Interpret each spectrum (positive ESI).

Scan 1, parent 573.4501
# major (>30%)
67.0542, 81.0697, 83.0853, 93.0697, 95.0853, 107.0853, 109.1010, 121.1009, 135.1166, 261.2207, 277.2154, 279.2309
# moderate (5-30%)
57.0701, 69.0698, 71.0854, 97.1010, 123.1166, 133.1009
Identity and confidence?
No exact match. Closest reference: 4,5,9,9,13,20,20-heptamethyl-24-oxahexacyclo[17.3.2.0<1,18>.0<4,17>.0<5,14>.0< 8,13>]tetracos-10-yl acetate, CC(=O)OC1CCC2(C)C(CCC3(C)C2CCC2C4C5OCC4(CCC5(C)C)CCC23C)C1(C)C ([M+H]+ 485.3989), shifted by +88.0524 (+C4H8O2). 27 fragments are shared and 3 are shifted. Formula C36H60O5, [M+H]+. The scaffold is a hypothesis. Observed at 8.9 min.
Peaks:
  67.0542 = C5H7+
  69.0698 = C5H9+
  81.0697 = C6H9+
  83.0853 = C6H11+
  93.0697 = C7H9+
  95.0853 = C7H11+
  97.1010 = C7H13+
  107.0853 = C8H11+
  109.1010 = C8H13+
  123.1166 = C9H15+
  133.1009 = C10H13+
  135.1166 = C10H15+
  277.2154 = C18H29O2+
  279.2309 = C18H31O2+

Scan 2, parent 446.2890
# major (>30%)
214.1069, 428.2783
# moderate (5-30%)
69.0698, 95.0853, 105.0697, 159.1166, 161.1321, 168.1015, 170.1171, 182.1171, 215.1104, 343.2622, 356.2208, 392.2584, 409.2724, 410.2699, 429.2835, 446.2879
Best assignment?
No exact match. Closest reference: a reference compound, CCC(C)c1c(O)c(C(=O)C2C3C(C)CC(C)CC3C=CC2C2(C)OC2C)c(O)n1C ([M+H]+ 430.2952), shifted by +15.9949 (+O). 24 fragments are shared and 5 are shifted. That gives C26H39NO5 ([M+H]+). The scaffold is a hypothesis. Observed at 9.0 min.
Peaks:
  69.0698 = C5H9+
  95.0853 = C7H11+
  105.0697 = C8H9+
  159.1166 = C12H15+
  161.1321 = C12H17+
  168.1015 = C9H14NO2+
  170.1171 = C9H16NO2+
  182.1171 = C10H16NO2+
  214.1069 = C10H16NO4+
  356.2208 = C22H30NO3+ (loss of C4H10O2)
  428.2783 = C26H38NO4+ (loss of H2O)
  446.2879 = C26H40NO5+ (precursor)

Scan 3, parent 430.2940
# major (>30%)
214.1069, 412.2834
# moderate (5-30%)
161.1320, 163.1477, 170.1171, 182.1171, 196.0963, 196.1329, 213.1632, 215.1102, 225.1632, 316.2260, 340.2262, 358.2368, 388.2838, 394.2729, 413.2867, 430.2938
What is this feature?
C26H39NO4, [M+H]+, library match (level 2). SMILES CCC(C)c1c(O)c(C(=O)C2C3C(C)CC(C)CC3C=CC2C2(C)OC2C)c(O)n1C. Observed at 8.9 min.
Peaks:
  161.1320 = C12H17+
  163.1477 = C12H19+
  170.1171 = C9H16NO2+
  182.1171 = C10H16NO2+
  196.0963 = C10H14NO3+
  196.1329 = C11H18NO2+
  213.1632 = C16H21+
  214.1069 = C10H16NO4+
  225.1632 = C17H21+
  316.2260 = C20H30NO2+ (loss of C6H10O2)
  340.2262 = C22H30NO2+ (loss of C4H10O2)
  358.2368 = C22H32NO3+ (loss of C4H8O)
  388.2838 = C24H38NO3+ (loss of C2H2O)
  394.2729 = C26H36NO2+ (loss of 2 H2O)
  412.2834 = C26H38NO3+ (loss of H2O)
  430.2938 = C26H40NO4+ (precursor)

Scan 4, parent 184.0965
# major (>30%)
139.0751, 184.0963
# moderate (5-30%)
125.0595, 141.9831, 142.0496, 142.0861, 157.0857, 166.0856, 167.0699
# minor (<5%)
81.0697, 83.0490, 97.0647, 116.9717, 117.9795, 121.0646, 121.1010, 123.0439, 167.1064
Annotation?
Composition C9H14NO3+; not identified further. (p = 0.99). Observed at 8.9 min.
Peaks:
  81.0697 = C6H9+ (loss of C3H5NO3)
  83.0490 = C5H7O+ (loss of C4H7NO2)
  97.0647 = C6H9O+ (loss of C3H5NO2)
  121.0646 = C8H9O+ (loss of CH5NO2)
  123.0439 = C7H7O2+ (loss of C2H7NO)
  125.0595 = C7H9O2+ (loss of C2H5NO)
  139.0751 = C8H11O2+ (loss of CH3NO)
  142.0496 = C6H8NO3+ (loss of C3H6)
  142.0861 = C7H12NO2+ (loss of C2H2O)
  157.0857 = C8H13O3+ (loss of HCN)
  166.0856 = C9H12NO2+ (loss of H2O)
  167.0699 = C9H11O3+ (loss of NH3)
  184.0963 = C9H14NO3+ (precursor)

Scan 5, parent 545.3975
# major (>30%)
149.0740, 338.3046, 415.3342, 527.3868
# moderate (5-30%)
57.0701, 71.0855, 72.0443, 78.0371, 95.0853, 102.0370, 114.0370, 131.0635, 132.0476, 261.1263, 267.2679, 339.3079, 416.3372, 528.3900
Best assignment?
Likely formula C29H56N2O5S ([M+H]+, ion C29H57N2O5S+). Class: Fatty Acyls. (p = 0.96). Observed at 8.7 min.
Ranked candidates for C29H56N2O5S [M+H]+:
  21% CCCCCCCCCCCCCCCCCC(=O)SCCNC(=O)CCNC(=O)C(O)C(C)(C)CO (in silico)
  79% other
Peaks:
  57.0701 = C4H9+
  71.0855 = C5H11+
  72.0443 = C3H6NO+
  78.0371 = C2H8NS+
  95.0853 = C7H11+
  102.0370 = C4H8NS+
  114.0370 = C5H8NS+
  131.0635 = C5H11N2S+
  132.0476 = C5H10NOS+
  149.0740 = C5H13N2OS+
  267.2679 = C18H35O+
  338.3046 = C21H40NO2+
  415.3342 = C23H47N2O2S+ (loss of C6H10O3)
  527.3868 = C29H55N2O4S+ (loss of H2O)

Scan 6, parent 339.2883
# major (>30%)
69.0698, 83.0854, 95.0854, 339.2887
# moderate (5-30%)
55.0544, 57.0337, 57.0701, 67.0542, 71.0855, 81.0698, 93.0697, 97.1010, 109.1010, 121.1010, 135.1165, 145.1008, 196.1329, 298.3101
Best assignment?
Composition C21H39O3+; not identified further. Class: Glycerolipids. May be an in-source fragment. (p = 1.00). Observed at 8.8 min.
Peaks:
  55.0544 = C4H7+
  57.0337 = C3H5O+
  57.0701 = C4H9+
  67.0542 = C5H7+
  69.0698 = C5H9+
  71.0855 = C5H11+
  81.0698 = C6H9+
  83.0854 = C6H11+
  93.0697 = C7H9+
  95.0854 = C7H11+
  97.1010 = C7H13+
  109.1010 = C8H13+
  135.1165 = C10H15+
  145.1008 = C11H13+ (loss of C10H26O3)
  339.2887 = C21H39O3+ (precursor)

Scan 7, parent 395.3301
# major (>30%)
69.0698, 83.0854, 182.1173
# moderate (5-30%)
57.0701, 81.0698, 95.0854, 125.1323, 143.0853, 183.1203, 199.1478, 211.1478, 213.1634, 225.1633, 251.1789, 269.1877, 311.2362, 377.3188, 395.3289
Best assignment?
Composition C28H43O+; not identified further. (p = 0.99). Observed at 8.9 min.
Ranked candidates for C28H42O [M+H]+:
  31% CC(C)C(C)C=CC(C)C1CC=C2C3=C(CCC21C)C1(C)CCC(O)CC1=CC3
  69% other
Peaks:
  57.0701 = C4H9+
  69.0698 = C5H9+
  81.0698 = C6H9+
  83.0854 = C6H11+
  95.0854 = C7H11+
  125.1323 = C9H17+
  143.0853 = C11H11+
  199.1478 = C15H19+ (loss of C13H24O)
  211.1478 = C16H19+ (loss of C12H24O)
  213.1634 = C16H21+ (loss of C12H22O)
  225.1633 = C17H21+ (loss of C11H22O)
  251.1789 = C19H23+ (loss of C9H20O)
  311.2362 = C22H31O+ (loss of C6H12)
  377.3188 = C28H41+ (loss of H2O)
  395.3289 = C28H43O+ (precursor)

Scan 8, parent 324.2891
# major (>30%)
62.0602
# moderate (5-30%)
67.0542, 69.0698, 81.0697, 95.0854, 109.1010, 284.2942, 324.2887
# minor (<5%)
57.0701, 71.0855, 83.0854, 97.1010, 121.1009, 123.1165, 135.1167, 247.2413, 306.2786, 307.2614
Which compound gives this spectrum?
[M+H]+ of NAE 18:2, C20H37NO2. (p = 0.97). Observed at 8.8 min.
Peaks:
  57.0701 = C4H9+
  62.0602 = C2H8NO+
  67.0542 = C5H7+
  69.0698 = C5H9+
  81.0697 = C6H9+
  83.0854 = C6H11+
  95.0854 = C7H11+
  109.1010 = C8H13+
  324.2887 = C20H38NO2+ (precursor)

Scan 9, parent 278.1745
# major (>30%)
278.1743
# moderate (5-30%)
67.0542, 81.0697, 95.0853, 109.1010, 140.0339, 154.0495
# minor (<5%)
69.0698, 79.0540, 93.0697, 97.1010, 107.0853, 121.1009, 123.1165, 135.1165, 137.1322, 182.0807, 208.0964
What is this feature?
Likely formula C16H23NO3 ([M+H]+, ion C16H24NO3+). (p = 0.98). Observed at 9.0 min.
Ranked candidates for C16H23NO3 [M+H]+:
  18% Cordypyridone B, C=CC1(C)CC(C)CC(C)C1c1c(O)ccn(O)c1=O
  8% CC1CC(C)C2c3c(ccn(O)c3=O)OC(C)C2(C)C1
  4% Asperpyridone A, COn1ccc2c(c1=O)C1C(C)CC(C)CC1C(C)O2
  4% Hypocrellutin A, CC1CC(C)C2c3c(ccn(O)c3=O)OC(C)(C1)C2C
  3% Methyl pyridoxatin, C=CC1CC(C)CC(C)C1c1c(O)ccn(OC)c1=O
  63% other
Peaks:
  67.0542 = C5H7+
  69.0698 = C5H9+
  79.0540 = C6H7+ (loss of C10H17NO3)
  81.0697 = C6H9+ (loss of C10H15NO3)
  93.0697 = C7H9+ (loss of C9H15NO3)
  95.0853 = C7H11+ (loss of C9H13NO3)
  97.1010 = C7H13+ (loss of C9H11NO3)
  107.0853 = C8H11+ (loss of C8H13NO3)
  109.1010 = C8H13+ (loss of C8H11NO3)
  123.1165 = C9H15+ (loss of C7H9NO3)
  135.1165 = C10H15+ (loss of C6H9NO3)
  137.1322 = C10H17+ (loss of C6H7NO3)
  140.0339 = C6H6NO3+ (loss of C10H18)
  154.0495 = C7H8NO3+ (loss of C9H16)
  182.0807 = C9H12NO3+ (loss of C7H12)
  208.0964 = C11H14NO3+ (loss of C5H10)
  278.1743 = C16H24NO3+ (precursor)

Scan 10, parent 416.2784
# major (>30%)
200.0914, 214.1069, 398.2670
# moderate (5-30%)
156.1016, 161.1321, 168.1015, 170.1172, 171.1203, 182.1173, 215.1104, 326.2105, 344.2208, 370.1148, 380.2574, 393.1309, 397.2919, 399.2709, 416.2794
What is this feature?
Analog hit: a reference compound | CCC(C)c1c(O)c(C(=O)C2C3C(C)CC(C)CC3C=CC2C2(C)OC2C)c(O)n1C | [M+H]+ | delta -14.0157 | -CH2. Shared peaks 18, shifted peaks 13. Ion C25H38NO4+, neutral C25H37NO4. The link is tentative. Observed at 9.0 min.
Peaks:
  156.1016 = C8H14NO2+
  161.1321 = C12H17+
  168.1015 = C9H14NO2+
  170.1172 = C9H16NO2+
  182.1173 = C10H16NO2+
  200.0914 = C9H14NO4+
  214.1069 = C10H16NO4+
  326.2105 = C21H28NO2+ (loss of C4H10O2)
  344.2208 = C21H30NO3+ (loss of C4H8O)
  380.2574 = C25H34NO2+ (loss of 2 H2O)
  398.2670 = C25H36NO3+ (loss of H2O)
  416.2794 = C25H38NO4+ (precursor)

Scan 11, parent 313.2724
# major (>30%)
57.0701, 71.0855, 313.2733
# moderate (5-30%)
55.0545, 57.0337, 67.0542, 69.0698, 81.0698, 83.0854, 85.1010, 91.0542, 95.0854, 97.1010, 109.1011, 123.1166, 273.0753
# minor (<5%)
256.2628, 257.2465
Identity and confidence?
Composition C19H37O3+; not identified further. Class: Glycerolipids. (p = 1.00). Observed at 8.8 min.
Peaks:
  55.0545 = C4H7+
  57.0337 = C3H5O+
  57.0701 = C4H9+
  67.0542 = C5H7+
  69.0698 = C5H9+
  71.0855 = C5H11+
  81.0698 = C6H9+
  83.0854 = C6H11+
  85.1010 = C6H13+
  91.0542 = C7H7+
  95.0854 = C7H11+
  97.1010 = C7H13+
  109.1011 = C8H13+
  123.1166 = C9H15+ (loss of C10H22O3)
  257.2465 = C16H33O2+ (loss of C3H4O)
  313.2733 = C19H37O3+ (precursor)

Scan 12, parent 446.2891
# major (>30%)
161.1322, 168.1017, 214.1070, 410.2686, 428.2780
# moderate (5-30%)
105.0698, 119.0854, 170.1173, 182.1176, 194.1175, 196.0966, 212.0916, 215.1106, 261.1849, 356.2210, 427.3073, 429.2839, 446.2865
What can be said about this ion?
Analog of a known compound (CCC(C)c1c(O)c(C(=O)C2C3C(C)CC(C)CC3C=CC2C2(C)OC2C)c(O)n1C); mass difference +15.9949, +O. 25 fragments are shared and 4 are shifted. Likely C26H39NO5, observed as [M+H]+. The scaffold is a hypothesis. Observed at 8.8 min.
Peaks:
  105.0698 = C8H9+
  119.0854 = C9H11+
  161.1322 = C12H17+
  168.1017 = C9H14NO2+
  170.1173 = C9H16NO2+
  182.1176 = C10H16NO2+
  196.0966 = C10H14NO3+
  212.0916 = C10H14NO4+
  214.1070 = C10H16NO4+
  261.1849 = C17H25O2+ (loss of C9H15NO3)
  356.2210 = C22H30NO3+ (loss of C4H10O2)
  410.2686 = C26H36NO3+ (loss of 2 H2O)
  428.2780 = C26H38NO4+ (loss of H2O)
  446.2865 = C26H40NO5+ (precursor)

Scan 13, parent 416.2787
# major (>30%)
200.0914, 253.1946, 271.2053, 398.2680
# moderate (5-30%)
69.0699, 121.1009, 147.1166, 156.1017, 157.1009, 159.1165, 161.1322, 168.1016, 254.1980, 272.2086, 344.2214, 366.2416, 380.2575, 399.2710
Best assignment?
Likely formula C25H37NO4 ([M+H]+, ion C25H38NO4+). (p = 0.97). Observed at 8.7 min.
Ranked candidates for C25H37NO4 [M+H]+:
  35% CC1CC(C)C2C(C=CC(C3(C)OC3C)C2C(=O)C2=C(O)C(C(C)C)N(C)C2=O)C1
  65% other
Peaks:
  69.0699 = C5H9+
  147.1166 = C11H15+
  156.1017 = C8H14NO2+
  157.1009 = C12H13+
  159.1165 = C12H15+
  161.1322 = C12H17+
  168.1016 = C9H14NO2+
  200.0914 = C9H14NO4+
  253.1946 = C19H25+ (loss of C6H13NO4)
  271.2053 = C19H27O+ (loss of C6H11NO3)
  344.2214 = C21H30NO3+ (loss of C4H8O)
  366.2416 = C24H32NO2+ (loss of CH6O2)
  380.2575 = C25H34NO2+ (loss of 2 H2O)
  398.2680 = C25H36NO3+ (loss of H2O)

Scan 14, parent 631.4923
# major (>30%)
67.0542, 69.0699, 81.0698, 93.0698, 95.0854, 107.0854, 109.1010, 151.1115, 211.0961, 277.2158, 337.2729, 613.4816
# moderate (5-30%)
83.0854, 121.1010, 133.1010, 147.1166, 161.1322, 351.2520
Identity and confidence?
Composition C39H67O6+; not identified further. Class: Glycerolipids. (p = 0.97). Observed at 8.8 min.
Peaks:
  67.0542 = C5H7+
  69.0699 = C5H9+
  81.0698 = C6H9+
  83.0854 = C6H11+
  93.0698 = C7H9+
  95.0854 = C7H11+
  107.0854 = C8H11+
  109.1010 = C8H13+
  133.1010 = C10H13+
  147.1166 = C11H15+
  151.1115 = C10H15O+
  161.1322 = C12H17+
  211.0961 = C11H15O4+
  277.2158 = C18H29O2+
  337.2729 = C21H37O3+
  351.2520 = C21H35O4+
  613.4816 = C39H65O5+ (loss of H2O)

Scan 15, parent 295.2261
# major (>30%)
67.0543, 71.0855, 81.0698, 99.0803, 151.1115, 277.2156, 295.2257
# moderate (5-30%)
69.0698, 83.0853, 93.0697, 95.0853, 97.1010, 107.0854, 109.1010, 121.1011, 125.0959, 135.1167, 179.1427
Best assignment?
Likely formula C18H30O3 ([M+H]+, ion C18H31O3+). Class: Fatty Acyls. (p = 0.87). Observed at 9.0 min.
Peaks:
  67.0543 = C5H7+
  69.0698 = C5H9+
  71.0855 = C5H11+
  81.0698 = C6H9+
  83.0853 = C6H11+
  93.0697 = C7H9+
  95.0853 = C7H11+
  97.1010 = C7H13+ (loss of C11H18O3)
  99.0803 = C6H11O+ (loss of C12H20O2)
  107.0854 = C8H11+ (loss of C10H20O3)
  109.1010 = C8H13+ (loss of C10H18O3)
  125.0959 = C8H13O+ (loss of C10H18O2)
  135.1167 = C10H15+ (loss of C8H16O3)
  151.1115 = C10H15O+ (loss of C8H16O2)
  179.1427 = C12H19O+ (loss of C6H12O2)
  277.2156 = C18H29O2+ (loss of H2O)
  295.2257 = C18H31O3+ (precursor)

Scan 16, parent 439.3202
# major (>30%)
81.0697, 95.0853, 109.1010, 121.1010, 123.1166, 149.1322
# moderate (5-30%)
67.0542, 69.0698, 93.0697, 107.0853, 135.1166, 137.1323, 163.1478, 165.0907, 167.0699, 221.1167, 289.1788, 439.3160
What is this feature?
Composition C29H43O3+; not identified further. Class: Prenol lipids. (p = 1.00). Observed at 9.0 min.
Peaks:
  67.0542 = C5H7+
  69.0698 = C5H9+
  81.0697 = C6H9+
  93.0697 = C7H9+
  95.0853 = C7H11+
  107.0853 = C8H11+
  109.1010 = C8H13+
  123.1166 = C9H15+
  135.1166 = C10H15+
  137.1323 = C10H17+
  149.1322 = C11H17+
  163.1478 = C12H19+
  165.0907 = C10H13O2+
  167.0699 = C9H11O3+
  221.1167 = C13H17O3+
  289.1788 = C18H25O3+ (loss of C11H18)
  439.3160 = C29H43O3+ (precursor)

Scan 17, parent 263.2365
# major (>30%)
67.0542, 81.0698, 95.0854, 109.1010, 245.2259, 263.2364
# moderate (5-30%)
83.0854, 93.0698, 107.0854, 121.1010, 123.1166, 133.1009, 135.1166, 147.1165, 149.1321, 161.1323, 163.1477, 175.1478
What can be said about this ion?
Composition C18H31O+; not identified further. Class: Fatty Acyls. (p = 1.00). Observed at 8.8 min.
Peaks:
  67.0542 = C5H7+ (loss of C13H24O)
  81.0698 = C6H9+ (loss of C12H22O)
  83.0854 = C6H11+ (loss of C12H20O)
  93.0698 = C7H9+ (loss of C11H22O)
  95.0854 = C7H11+ (loss of C11H20O)
  107.0854 = C8H11+ (loss of C10H20O)
  109.1010 = C8H13+ (loss of C10H18O)
  123.1166 = C9H15+ (loss of C9H16O)
  133.1009 = C10H13+ (loss of C8H18O)
  135.1166 = C10H15+ (loss of C8H16O)
  147.1165 = C11H15+ (loss of C7H16O)
  149.1321 = C11H17+ (loss of C7H14O)
  161.1323 = C12H17+ (loss of C6H14O)
  163.1477 = C12H19+ (loss of C6H12O)
  175.1478 = C13H19+ (loss of C5H12O)
  245.2259 = C18H29+ (loss of H2O)
  263.2364 = C18H31O+ (precursor)

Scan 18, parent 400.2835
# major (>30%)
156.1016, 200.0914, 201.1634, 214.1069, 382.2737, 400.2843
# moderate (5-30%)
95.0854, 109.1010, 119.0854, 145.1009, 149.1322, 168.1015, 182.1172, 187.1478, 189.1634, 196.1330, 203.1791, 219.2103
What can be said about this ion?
Likely formula C25H37NO3 ([M+H]+, ion C25H38NO3+). (p = 0.92). Observed at 8.8 min.
Ranked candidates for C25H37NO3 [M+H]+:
  42% CC=C(C)C1C(C)=CC2CCCC(C)C2C1C(=O)C1=C(O)C(C(C)C)N(C)C1=O
  4% CC=C(C)C1C(C)=CC2CCCC(C)C2C1C(O)=C1C(=O)NC(C(C)CC)C1=O (in silico)
  54% other
Peaks:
  95.0854 = C7H11+
  109.1010 = C8H13+
  119.0854 = C9H11+
  145.1009 = C11H13+
  149.1322 = C11H17+
  156.1016 = C8H14NO2+
  168.1015 = C9H14NO2+
  182.1172 = C10H16NO2+
  187.1478 = C14H19+
  189.1634 = C14H21+
  196.1330 = C11H18NO2+
  201.1634 = C15H21+ (loss of C10H17NO3)
  203.1791 = C15H23+ (loss of C10H15NO3)
  219.2103 = C16H27+ (loss of C9H11NO3)
  382.2737 = C25H36NO2+ (loss of H2O)
  400.2843 = C25H38NO3+ (precursor)

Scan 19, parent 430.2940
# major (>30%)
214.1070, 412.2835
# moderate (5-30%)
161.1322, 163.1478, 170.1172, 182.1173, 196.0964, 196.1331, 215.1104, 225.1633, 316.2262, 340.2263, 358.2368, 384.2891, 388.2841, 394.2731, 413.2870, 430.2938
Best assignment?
Level 2: C26H39NO4 | [M+H]+ | CCC(C)c1c(O)c(C(=O)C2C3C(C)CC(C)CC3C=CC2C2(C)OC2C)c(O)n1C Stereochemistry is not determined. Observed at 8.7 min.
Peaks:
  161.1322 = C12H17+
  163.1478 = C12H19+
  170.1172 = C9H16NO2+
  182.1173 = C10H16NO2+
  196.0964 = C10H14NO3+
  196.1331 = C11H18NO2+
  214.1070 = C10H16NO4+
  225.1633 = C17H21+
  316.2262 = C20H30NO2+ (loss of C6H10O2)
  340.2263 = C22H30NO2+ (loss of C4H10O2)
  358.2368 = C22H32NO3+ (loss of C4H8O)
  384.2891 = C25H38NO2+ (loss of CH2O2)
  388.2841 = C24H38NO3+ (loss of C2H2O)
  394.2731 = C26H36NO2+ (loss of 2 H2O)
  412.2835 = C26H38NO3+ (loss of H2O)
  430.2938 = C26H40NO4+ (precursor)

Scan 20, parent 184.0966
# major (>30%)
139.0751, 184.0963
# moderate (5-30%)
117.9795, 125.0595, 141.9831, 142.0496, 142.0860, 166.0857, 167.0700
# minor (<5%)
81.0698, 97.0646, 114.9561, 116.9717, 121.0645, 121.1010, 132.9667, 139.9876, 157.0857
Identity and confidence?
Composition C9H14NO3+; not identified further. (p = 0.99). Observed at 9.0 min.
Ranked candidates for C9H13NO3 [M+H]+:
  10% 3-Aipta, CC(=O)C1=C(O)C(C(C)C)NC1=O
  90% other
Peaks:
  81.0698 = C6H9+ (loss of C3H5NO3)
  97.0646 = C6H9O+ (loss of C3H5NO2)
  121.0645 = C8H9O+ (loss of CH5NO2)
  125.0595 = C7H9O2+ (loss of C2H5NO)
  139.0751 = C8H11O2+ (loss of CH3NO)
  142.0496 = C6H8NO3+ (loss of C3H6)
  142.0860 = C7H12NO2+ (loss of C2H2O)
  157.0857 = C8H13O3+ (loss of HCN)
  166.0857 = C9H12NO2+ (loss of H2O)
  167.0700 = C9H11O3+ (loss of NH3)
  184.0963 = C9H14NO3+ (precursor)

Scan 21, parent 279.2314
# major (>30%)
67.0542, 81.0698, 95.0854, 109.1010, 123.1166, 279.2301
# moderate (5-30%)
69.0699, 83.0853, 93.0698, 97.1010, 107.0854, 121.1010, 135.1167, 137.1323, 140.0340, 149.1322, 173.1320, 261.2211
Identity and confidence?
Composition C18H31O2+; not identified further. Class: Fatty Acyls. (p = 1.00). Observed at 9.0 min.
Peaks:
  67.0542 = C5H7+
  69.0699 = C5H9+
  81.0698 = C6H9+ (loss of C12H22O2)
  83.0853 = C6H11+ (loss of C12H20O2)
  93.0698 = C7H9+ (loss of C11H22O2)
  95.0854 = C7H11+ (loss of C11H20O2)
  97.1010 = C7H13+ (loss of C11H18O2)
  107.0854 = C8H11+ (loss of C10H20O2)
  109.1010 = C8H13+ (loss of C10H18O2)
  123.1166 = C9H15+ (loss of C9H16O2)
  135.1167 = C10H15+ (loss of C8H16O2)
  137.1323 = C10H17+ (loss of C8H14O2)
  149.1322 = C11H17+ (loss of C7H14O2)
  261.2211 = C18H29O+ (loss of H2O)
  279.2301 = C18H31O2+ (precursor)

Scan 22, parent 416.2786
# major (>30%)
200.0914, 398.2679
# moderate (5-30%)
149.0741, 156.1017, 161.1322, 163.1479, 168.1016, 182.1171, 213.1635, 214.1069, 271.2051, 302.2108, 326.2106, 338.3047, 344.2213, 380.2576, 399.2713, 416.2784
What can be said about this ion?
Level 3: related to the [M+H]+ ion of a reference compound, CCC(C)c1c(O)c(C(=O)C2C3C(C)CC(C)CC3C=CC2C2(C)OC2C)c(O)n1C, with -CH2 (-14.0157 Da). 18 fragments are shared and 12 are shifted. Ion C25H38NO4+, neutral C25H37NO4. Likely change: one CH2 fewer (demethylated form or lower homolog). The link is tentative. Observed at 8.8 min.
Peaks:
  156.1017 = C8H14NO2+
  161.1322 = C12H17+
  163.1479 = C12H19+
  168.1016 = C9H14NO2+
  182.1171 = C10H16NO2+
  200.0914 = C9H14NO4+
  213.1635 = C16H21+
  214.1069 = C10H16NO4+
  302.2108 = C19H28NO2+ (loss of C6H10O2)
  326.2106 = C21H28NO2+ (loss of C4H10O2)
  344.2213 = C21H30NO3+ (loss of C4H8O)
  380.2576 = C25H34NO2+ (loss of 2 H2O)
  398.2679 = C25H36NO3+ (loss of H2O)
  416.2784 = C25H38NO4+ (precursor)

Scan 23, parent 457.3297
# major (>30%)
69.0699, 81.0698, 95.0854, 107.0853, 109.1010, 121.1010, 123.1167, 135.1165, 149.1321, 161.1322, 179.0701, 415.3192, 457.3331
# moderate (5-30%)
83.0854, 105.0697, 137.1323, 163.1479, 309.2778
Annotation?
Likely formula C29H44O4 ([M+H]+, ion C29H45O4+). (p = 0.84). Observed at 8.7 min.
Ranked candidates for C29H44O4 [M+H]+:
  7% COC(=O)CC1=CC(O)C(CC=C(C)CCC=C(C)CCC=C(C)CCC=C(C)C)CC1=O
  6% CC(=O)C1(C)CCC2C3(C)CCC4(C)CCC(C)(C)CC4C3(C)CCC2(C)C12OC(=O)C2=O
  4% CC(C)=CCCC(C)=CCCC(C)=CCCC(C)(O)CCC12OC1(C)C(=O)C(C)=C(C)C2=O
  3% COC1C(=O)C(C)=C(CC=C(C)CCC=C(C)CCC=C(C)CCC=C(C)C)C(=O)C1OC
  80% other
Peaks:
  69.0699 = C5H9+
  81.0698 = C6H9+
  83.0854 = C6H11+
  95.0854 = C7H11+
  105.0697 = C8H9+
  107.0853 = C8H11+
  109.1010 = C8H13+
  123.1167 = C9H15+
  135.1165 = C10H15+
  137.1323 = C10H17+
  149.1321 = C11H17+
  161.1322 = C12H17+
  163.1479 = C12H19+
  179.0701 = C10H11O3+
  309.2778 = C20H37O2+ (loss of C9H8O2)
  415.3192 = C27H43O3+ (loss of C2H2O)
  457.3331 = C29H45O4+ (precursor)

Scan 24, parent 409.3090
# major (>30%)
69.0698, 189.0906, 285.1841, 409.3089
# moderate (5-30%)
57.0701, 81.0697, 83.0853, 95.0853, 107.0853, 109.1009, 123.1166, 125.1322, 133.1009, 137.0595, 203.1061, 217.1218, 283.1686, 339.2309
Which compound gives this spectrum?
Composition C28H41O2+; not identified further. Class: Steroids and steroid derivatives. (p = 1.00). Observed at 9.0 min.
Peaks:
  57.0701 = C4H9+
  69.0698 = C5H9+
  81.0697 = C6H9+
  83.0853 = C6H11+
  95.0853 = C7H11+
  107.0853 = C8H11+
  109.1009 = C8H13+
  123.1166 = C9H15+
  125.1322 = C9H17+
  133.1009 = C10H13+
  137.0595 = C8H9O2+
  189.0906 = C12H13O2+
  203.1061 = C13H15O2+
  217.1218 = C14H17O2+ (loss of C14H24)
  283.1686 = C19H23O2+ (loss of C9H18)
  285.1841 = C19H25O2+ (loss of C9H16)
  339.2309 = C23H31O2+ (loss of C5H10)
  409.3089 = C28H41O2+ (precursor)

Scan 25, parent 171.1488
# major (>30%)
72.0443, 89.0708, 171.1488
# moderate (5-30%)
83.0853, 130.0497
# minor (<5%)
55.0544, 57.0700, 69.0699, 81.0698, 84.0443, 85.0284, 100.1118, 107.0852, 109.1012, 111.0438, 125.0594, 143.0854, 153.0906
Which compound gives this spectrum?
Likely formula C9H18N2O ([M+H]+, ion C9H19N2O+). (p = 0.94). Observed at 8.8 min.
Ranked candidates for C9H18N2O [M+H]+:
  14% 3-Cyclohexyl-1,1-dimethylurea, CN(C)C(=O)NC1CCCCC1
  86% other
Peaks:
  72.0443 = C3H6NO+ (loss of C6H13N)
  83.0853 = C6H11+ (loss of C3H8N2O)
  84.0443 = C4H6NO+ (loss of C5H13N)
  89.0708 = C3H9N2O+ (loss of C6H10)
  171.1488 = C9H19N2O+ (precursor)

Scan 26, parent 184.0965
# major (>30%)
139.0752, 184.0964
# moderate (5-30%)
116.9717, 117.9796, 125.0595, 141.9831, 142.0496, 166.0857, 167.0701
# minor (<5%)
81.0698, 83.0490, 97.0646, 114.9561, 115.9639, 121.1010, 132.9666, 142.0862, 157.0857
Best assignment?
Composition C9H14NO3+; not identified further. (p = 0.99). Observed at 8.7 min.
Ranked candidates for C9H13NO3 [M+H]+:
  10% 3-Aipta, CC(=O)C1=C(O)C(C(C)C)NC1=O
  90% other
Peaks:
  81.0698 = C6H9+ (loss of C3H5NO3)
  83.0490 = C5H7O+ (loss of C4H7NO2)
  97.0646 = C6H9O+ (loss of C3H5NO2)
  125.0595 = C7H9O2+ (loss of C2H5NO)
  139.0752 = C8H11O2+ (loss of CH3NO)
  142.0496 = C6H8NO3+ (loss of C3H6)
  142.0862 = C7H12NO2+ (loss of C2H2O)
  157.0857 = C8H13O3+ (loss of HCN)
  166.0857 = C9H12NO2+ (loss of H2O)
  167.0701 = C9H11O3+ (loss of NH3)
  184.0964 = C9H14NO3+ (precursor)

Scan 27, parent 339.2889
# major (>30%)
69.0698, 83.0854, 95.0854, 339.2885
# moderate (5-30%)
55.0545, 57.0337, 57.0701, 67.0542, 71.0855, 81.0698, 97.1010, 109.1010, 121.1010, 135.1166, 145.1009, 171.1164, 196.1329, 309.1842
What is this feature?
Likely formula C21H40O4 ([M+H-H2O]+, ion C21H39O3+). Class: Glycerolipids. (p = 0.96). Observed at 8.7 min.
Peaks:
  55.0545 = C4H7+
  57.0337 = C3H5O+
  57.0701 = C4H9+
  67.0542 = C5H7+
  69.0698 = C5H9+
  71.0855 = C5H11+
  81.0698 = C6H9+
  83.0854 = C6H11+
  95.0854 = C7H11+
  97.1010 = C7H13+
  109.1010 = C8H13+
  135.1166 = C10H15+
  145.1009 = C11H13+ (loss of C10H26O3)
  171.1164 = C13H15+ (loss of C8H24O3)
  339.2885 = C21H39O3+ (precursor)

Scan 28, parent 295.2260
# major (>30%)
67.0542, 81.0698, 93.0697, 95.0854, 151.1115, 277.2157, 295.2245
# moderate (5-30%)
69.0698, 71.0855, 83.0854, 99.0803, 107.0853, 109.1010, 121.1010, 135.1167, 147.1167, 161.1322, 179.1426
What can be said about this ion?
Composition C18H31O3+; not identified further. Class: Fatty Acyls. May be an in-source fragment. (p = 1.00). Observed at 8.8 min.
Peaks:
  67.0542 = C5H7+
  69.0698 = C5H9+
  71.0855 = C5H11+
  81.0698 = C6H9+
  83.0854 = C6H11+
  93.0697 = C7H9+
  95.0854 = C7H11+
  99.0803 = C6H11O+ (loss of C12H20O2)
  107.0853 = C8H11+ (loss of C10H20O3)
  109.1010 = C8H13+ (loss of C10H18O3)
  135.1167 = C10H15+ (loss of C8H16O3)
  147.1167 = C11H15+ (loss of C7H16O3)
  151.1115 = C10H15O+ (loss of C8H16O2)
  161.1322 = C12H17+ (loss of C6H14O3)
  179.1426 = C12H19O+ (loss of C6H12O2)
  277.2157 = C18H29O2+ (loss of H2O)
  295.2245 = C18H31O3+ (precursor)

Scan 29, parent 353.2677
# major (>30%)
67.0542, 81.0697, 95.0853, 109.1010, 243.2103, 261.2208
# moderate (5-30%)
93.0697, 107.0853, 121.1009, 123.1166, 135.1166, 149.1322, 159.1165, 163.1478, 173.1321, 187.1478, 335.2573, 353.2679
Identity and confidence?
Composition C21H37O4+; not identified further. Class: Fatty Acyls. (p = 1.00). Observed at 9.0 min.
Peaks:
  67.0542 = C5H7+
  81.0697 = C6H9+
  93.0697 = C7H9+
  95.0853 = C7H11+
  107.0853 = C8H11+
  109.1010 = C8H13+
  123.1166 = C9H15+
  135.1166 = C10H15+
  149.1322 = C11H17+
  159.1165 = C12H15+ (loss of C9H22O4)
  163.1478 = C12H19+ (loss of C9H18O4)
  173.1321 = C13H17+ (loss of C8H20O4)
  187.1478 = C14H19+ (loss of C7H18O4)
  243.2103 = C18H27+ (loss of C3H10O4)
  261.2208 = C18H29O+ (loss of C3H8O3)
  335.2573 = C21H35O3+ (loss of H2O)
  353.2679 = C21H37O4+ (precursor)

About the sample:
Sample origin: Alternaria
MS platform: Q Exactive
Preparation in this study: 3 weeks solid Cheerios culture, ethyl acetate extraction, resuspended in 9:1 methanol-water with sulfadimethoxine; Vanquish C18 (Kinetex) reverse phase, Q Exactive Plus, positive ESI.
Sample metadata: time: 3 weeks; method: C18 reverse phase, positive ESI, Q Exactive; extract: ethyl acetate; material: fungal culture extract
Project: Chemical and Genetic Fungal Diversity
Accession: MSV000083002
